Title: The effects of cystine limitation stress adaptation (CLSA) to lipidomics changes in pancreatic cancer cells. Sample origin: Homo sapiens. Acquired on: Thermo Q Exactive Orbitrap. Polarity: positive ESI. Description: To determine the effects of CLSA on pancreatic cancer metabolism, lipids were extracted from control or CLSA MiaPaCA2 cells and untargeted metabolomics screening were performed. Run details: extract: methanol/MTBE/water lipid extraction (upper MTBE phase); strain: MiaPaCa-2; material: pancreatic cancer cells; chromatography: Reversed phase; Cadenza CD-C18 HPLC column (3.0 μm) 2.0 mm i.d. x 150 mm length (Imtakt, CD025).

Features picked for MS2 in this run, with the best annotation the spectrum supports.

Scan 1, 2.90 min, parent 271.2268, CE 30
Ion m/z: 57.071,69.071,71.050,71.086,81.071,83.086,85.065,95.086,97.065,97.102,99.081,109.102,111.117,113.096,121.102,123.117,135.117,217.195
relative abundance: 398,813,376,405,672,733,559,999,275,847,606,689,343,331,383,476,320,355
label: C4H9+,C5H9+,C4H7O+,C5H11+,C6H9+,C6H11+,C5H9O+,C7H11+,C6H9O+,C7H13+,C6H11O+,C8H13+,C8H15+,C7H13O+,C9H13+,C9H15+,C10H15+,C16H25+ loss of 3 H2O
Assignment: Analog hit: FA 18:2;O | [M+H]+ | delta -26.0157 | -C2H2. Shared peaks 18, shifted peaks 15. Ion C16H31O3+, neutral C16H30O3. Reads as C2H2 fewer. The formula is firmer than the structure.

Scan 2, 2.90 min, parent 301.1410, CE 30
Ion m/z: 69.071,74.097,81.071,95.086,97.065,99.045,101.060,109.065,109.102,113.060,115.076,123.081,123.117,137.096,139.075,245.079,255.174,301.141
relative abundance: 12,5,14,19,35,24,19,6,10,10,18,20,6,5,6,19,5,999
label: C5H9+,-,C6H9+,C7H11+,C6H9O+,C5H7O2+,C5H9O2+,C7H9O+,C8H13+,C6H9O2+,C6H11O2+,C8H11O+,C9H15+,C9H13O+,C8H11O2+,C12H14NaO4+ loss of C4H8,-,C16H22NaO4+ (precursor)
Assignment: Likely formula C16H22O4 ([M+Na]+, ion C16H22NaO4+). Estimated probability 0.95.
Possible structures for C16H22O4 [M+Na]+ (probability): Dibutyl phthalate, CCCCOC(=O)c1ccccc1C(=O)OCCCC: 0.30; Dibutyl terephthalate, CCCCOC(=O)c1ccc(C(=O)OCCCC)cc1: 0.11; Diisobutyl phthalate, CC(C)COC(=O)c1ccccc1C(=O)OCC(C)C: 0.06; other: 0.53

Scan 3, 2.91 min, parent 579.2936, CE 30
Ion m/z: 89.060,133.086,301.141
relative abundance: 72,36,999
label: -,-,C16H22NaO4+
Assignment: Ion formula C32H44NaO8+; adduct and structure open. Estimated probability 0.91.

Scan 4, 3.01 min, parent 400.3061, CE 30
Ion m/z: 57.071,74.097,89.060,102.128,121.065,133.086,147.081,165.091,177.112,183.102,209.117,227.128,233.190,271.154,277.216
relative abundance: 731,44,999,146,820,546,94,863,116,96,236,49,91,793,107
label: C4H9+,-,-,-,C8H9O+,-,C10H11O+,C10H13O2+,-,C10H15O3+,C12H17O3+,C12H19O4+,-,C14H23O5+,-
Assignment: Ion formula C22H42NO5+; adduct and structure open. Estimated probability 1.00.

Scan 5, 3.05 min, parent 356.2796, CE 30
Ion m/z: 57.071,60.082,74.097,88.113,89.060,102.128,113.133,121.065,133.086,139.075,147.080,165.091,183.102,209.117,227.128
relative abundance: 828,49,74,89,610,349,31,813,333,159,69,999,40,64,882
label: C4H9+,-,-,-,-,-,-,C8H9O+,-,C8H11O2+,C10H11O+,C10H13O2+,C10H15O3+,-,C12H19O4+
Assignment: Ion formula C20H38NO4+; adduct and structure open. Estimated probability 1.00.

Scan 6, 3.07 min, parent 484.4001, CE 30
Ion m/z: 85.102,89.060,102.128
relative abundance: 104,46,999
label: C6H13+,-,C6H16N+
Assignment: Formula C28H53NO5 ([M+H]+), rings plus double bonds: 3. No structure assigned.

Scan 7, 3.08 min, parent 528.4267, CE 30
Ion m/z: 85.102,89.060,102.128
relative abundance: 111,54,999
label: C6H13+,-,-
Assignment: Formula only (level 4): ion C30H58NO6+; adduct uncertain.

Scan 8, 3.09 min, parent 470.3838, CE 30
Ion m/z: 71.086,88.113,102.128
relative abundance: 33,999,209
label: -,C5H14N+,C6H16N+
Assignment: Level 4: C27H51NO5 | [M+H]+.

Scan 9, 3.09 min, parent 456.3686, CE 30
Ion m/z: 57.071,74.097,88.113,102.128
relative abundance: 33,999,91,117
label: -,C4H12N+,C5H14N+,C6H16N+
Assignment: Tentative composition C26H50NO5+. Estimated probability 0.53.

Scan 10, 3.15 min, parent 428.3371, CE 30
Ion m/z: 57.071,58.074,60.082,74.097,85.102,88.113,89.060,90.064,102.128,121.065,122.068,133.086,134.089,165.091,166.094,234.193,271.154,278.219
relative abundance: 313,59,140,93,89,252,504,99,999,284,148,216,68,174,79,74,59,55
label: C4H9+,-,-,-,C6H13+,-,-,-,-,C8H9O+,-,-,-,C10H13O2+,-,-,C14H23O5+,-
Assignment: Ion formula C24H46NO5+; adduct and structure open. Estimated probability 1.00.

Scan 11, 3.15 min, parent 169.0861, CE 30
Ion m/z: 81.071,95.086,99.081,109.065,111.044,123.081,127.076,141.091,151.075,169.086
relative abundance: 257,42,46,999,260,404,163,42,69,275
label: C6H9+ loss of C3H4O3,-,-,C7H9O+ loss of C2H4O2,C6H7O2+ loss of C3H6O,C8H11O+ loss of CH2O2,C7H11O2+ loss of C2H2O,-,C9H11O2+ loss of H2O,C9H13O3+ (precursor)
Assignment: Level 3: related to the [M+H-H2O]+ ion of 3-hydroxy-4,6-nonadienoic acid, CCC=CC=CC(O)CC(=O)O, with +O (+15.9949 Da). (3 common, 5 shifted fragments) Ion formula C9H13O3+. The scaffold is a hypothesis.

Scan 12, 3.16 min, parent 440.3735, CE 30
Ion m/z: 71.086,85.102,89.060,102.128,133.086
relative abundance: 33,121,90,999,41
label: -,C6H13+,-,C6H16N+,-
Assignment: Tentative composition C26H50NO4+. Estimated probability 0.51.

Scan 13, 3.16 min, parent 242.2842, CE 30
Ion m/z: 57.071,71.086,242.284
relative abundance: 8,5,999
label: C4H9+,C5H11+,C16H36N+ (precursor)
Assignment: Ion formula C16H36N+; adduct and structure open. Estimated probability 1.00.

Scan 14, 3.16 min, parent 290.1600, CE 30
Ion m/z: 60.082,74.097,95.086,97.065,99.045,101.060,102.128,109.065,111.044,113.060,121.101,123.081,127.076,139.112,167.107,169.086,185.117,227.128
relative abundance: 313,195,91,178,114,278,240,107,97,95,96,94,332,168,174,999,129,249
label: -,-,C7H11+,C6H9O+,C5H7O2+,C5H9O2+,-,C7H9O+,C6H7O2+,C6H9O2+,C9H13+,C8H11O+,C7H11O2+,C9H15O+,C10H15O2+,C9H13O3+,C10H17O3+,C12H19O4+ loss of CH5NO2
Assignment: Ion formula C13H24NO6+; adduct and structure open. Estimated probability 0.95.

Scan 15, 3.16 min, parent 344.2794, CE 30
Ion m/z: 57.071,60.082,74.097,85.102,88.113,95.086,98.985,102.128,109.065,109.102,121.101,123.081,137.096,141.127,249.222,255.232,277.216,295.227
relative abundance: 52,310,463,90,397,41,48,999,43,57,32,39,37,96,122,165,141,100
label: C4H9+,-,-,C6H13+,-,C7H11+,-,-,C7H9O+,C8H13+,-,-,-,C9H17O+,C17H29O+ loss of C2H9NO3,C16H31O2+ loss of C3H7NO2,C18H29O2+ loss of CH9NO2,C18H31O3+ loss of CH7NO
Assignment: Ion formula C19H38NO4+; adduct and structure open. Likely class: Fatty Acyls. Estimated probability 0.99.

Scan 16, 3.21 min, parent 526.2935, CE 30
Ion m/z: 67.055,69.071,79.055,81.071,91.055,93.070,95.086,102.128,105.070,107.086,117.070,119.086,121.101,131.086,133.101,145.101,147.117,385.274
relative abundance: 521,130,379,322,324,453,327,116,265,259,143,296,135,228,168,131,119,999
label: C5H7+,C5H9+,C6H7+,C6H9+,C7H7+,C7H9+,C7H11+,C6H16N+,C8H9+,C8H11+,C9H9+,C9H11+,C9H13+,C10H11+,C10H13+,C11H13+,C11H15+,C25H37O3+
Assignment: Level 3: LPE 22:6 | C27H44NO7P | [M+H]+.

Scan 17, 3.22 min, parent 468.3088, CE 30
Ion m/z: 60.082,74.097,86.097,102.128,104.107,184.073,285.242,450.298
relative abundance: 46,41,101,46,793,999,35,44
label: C3H10N+,C4H12N+,C5H12N+,C6H16N+,C5H14NO+,C5H15NO4P+,-,C22H45NO6P+ loss of H2O
Assignment: [M+H]+ of LPC 14:0, C22H46NO7P (rule-based lipid annotation).

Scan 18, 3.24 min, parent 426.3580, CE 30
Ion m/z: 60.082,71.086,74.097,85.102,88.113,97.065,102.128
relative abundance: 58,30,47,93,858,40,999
label: C3H10N+,-,C4H12N+,C6H13+,C5H14N+,C6H9O+,C6H16N+
Assignment: Formula only (level 4): ion C25H48NO4+; adduct uncertain.

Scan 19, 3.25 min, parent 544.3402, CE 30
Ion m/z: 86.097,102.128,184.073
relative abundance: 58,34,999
label: C5H12N+,-,C5H15NO4P+
Assignment: Lipid: LPC 20:4 (C28H50NO7P, [M+H]+).

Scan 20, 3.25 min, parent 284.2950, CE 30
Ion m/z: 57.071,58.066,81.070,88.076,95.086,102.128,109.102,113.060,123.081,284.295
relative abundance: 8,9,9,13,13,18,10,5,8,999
label: C4H9+,-,C6H9+,-,C7H11+,-,C8H13+,-,-,C18H38NO+ (precursor)
Assignment: Ion formula C18H38NO+; adduct and structure open. Estimated probability 0.99.

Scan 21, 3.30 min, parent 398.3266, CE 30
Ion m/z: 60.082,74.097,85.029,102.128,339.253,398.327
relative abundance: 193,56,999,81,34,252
label: C3H10N+,C4H12N+,C4H5O2+,C6H16N+,-,C23H44NO4+ (precursor)
Assignment: Fragments are those of a acylcarnitine. Mass fits CAR 16:1, C23H43NO4, as [M+H]+.

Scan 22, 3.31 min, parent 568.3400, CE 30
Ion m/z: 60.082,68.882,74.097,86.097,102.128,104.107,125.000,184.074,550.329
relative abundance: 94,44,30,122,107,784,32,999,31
label: C3H10N+,-,-,C5H12N+,C6H16N+,C5H14NO+,-,C5H15NO4P+,-
Assignment: lysophosphatidylcholine; LPC 22:6; C30H50NO7P; [M+H]+.

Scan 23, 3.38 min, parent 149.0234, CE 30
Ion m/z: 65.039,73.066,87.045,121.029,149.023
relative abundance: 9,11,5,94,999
label: C5H5+ loss of C3O3,-,-,C7H5O2+ loss of CO,C8H5O3+ (precursor)
Assignment: Ion formula C8H5O3+; adduct and structure open. Estimated probability 0.95.

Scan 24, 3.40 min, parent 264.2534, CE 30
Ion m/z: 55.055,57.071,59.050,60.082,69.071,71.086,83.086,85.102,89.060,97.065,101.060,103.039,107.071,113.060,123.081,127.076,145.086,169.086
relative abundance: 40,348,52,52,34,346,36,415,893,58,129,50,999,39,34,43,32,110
label: C4H7+,C4H9+,C3H7O+,-,-,C5H11+,-,C6H13+,-,C6H9O+,C5H9O2+,-,C4H11O3+,-,-,-,-,-
Assignment: Likely formula C14H30O3 ([M+NH4]+, ion C14H34NO3+). Estimated probability 0.95.
Possible structures for C14H30O3 [M+NH4]+ (probability): 2-(2-decoxyethoxy)ethanol, CCCCCCCCCCOCCOCCO: 0.24; 2-[2-(8-methylnonoxy)ethoxy]ethanol, CC(C)CCCCCCCOCCOCCO: 0.08; 2-[2-(7-methylnonoxy)ethoxy]ethanol, CCC(C)CCCCCCOCCOCCO: 0.04; other: 0.64

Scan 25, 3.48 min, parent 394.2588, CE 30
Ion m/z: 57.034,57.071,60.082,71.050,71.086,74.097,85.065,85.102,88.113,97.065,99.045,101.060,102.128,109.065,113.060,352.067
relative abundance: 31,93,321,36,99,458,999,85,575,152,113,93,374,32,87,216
label: -,C4H9+,-,-,C5H11+,-,C5H9O+,C6H13+,-,C6H9O+,C5H7O2+,C5H9O2+,-,-,C6H9O2+,-
Assignment: Ion formula C22H36NO5+; adduct and structure open. Estimated probability 0.90.

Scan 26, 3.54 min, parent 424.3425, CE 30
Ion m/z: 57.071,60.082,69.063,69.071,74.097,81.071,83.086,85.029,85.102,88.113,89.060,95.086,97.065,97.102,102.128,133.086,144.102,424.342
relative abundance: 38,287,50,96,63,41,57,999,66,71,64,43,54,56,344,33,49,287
label: -,C3H10N+,-,C5H9+,C4H12N+,C6H9+,C6H11+,C4H5O2+,C6H13+,C5H14N+,-,C7H11+,C6H9O+,C7H13+,C6H16N+,-,C7H14NO2+,C25H46NO4+ (precursor)
Assignment: Ion formula C25H46NO4+; adduct and structure open. Likely class: Fatty Acyls. Estimated probability 1.00.

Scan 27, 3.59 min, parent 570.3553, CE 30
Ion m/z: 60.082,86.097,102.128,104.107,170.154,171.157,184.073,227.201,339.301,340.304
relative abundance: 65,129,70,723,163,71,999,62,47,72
label: C3H10N+,C5H12N+,C6H16N+,C5H14NO+,C10H20NO+,-,C5H15NO4P+,C14H27O2+,-,-
Assignment: Lipid: LPC 22:5 (C30H52NO7P, [M+H]+).

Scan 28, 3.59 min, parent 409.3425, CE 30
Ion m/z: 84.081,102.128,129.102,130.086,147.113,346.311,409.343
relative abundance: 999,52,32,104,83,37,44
label: C5H10N+,C6H16N+,-,C6H12NO2+,C6H15N2O2+,-,C24H45N2O3+ (precursor)
Assignment: Likely formula C24H44N2O3 ([M+H]+, ion C24H45N2O3+). Likely class: Carboxylic acids and derivatives. Estimated probability 0.99.

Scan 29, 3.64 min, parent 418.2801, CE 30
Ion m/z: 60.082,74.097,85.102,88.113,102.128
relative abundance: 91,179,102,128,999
label: C3H10N+,C4H12N+,C6H13+,C5H14N+,C6H16N+
Assignment: Formula only (level 4): ion C21H40NO7+; adduct uncertain.
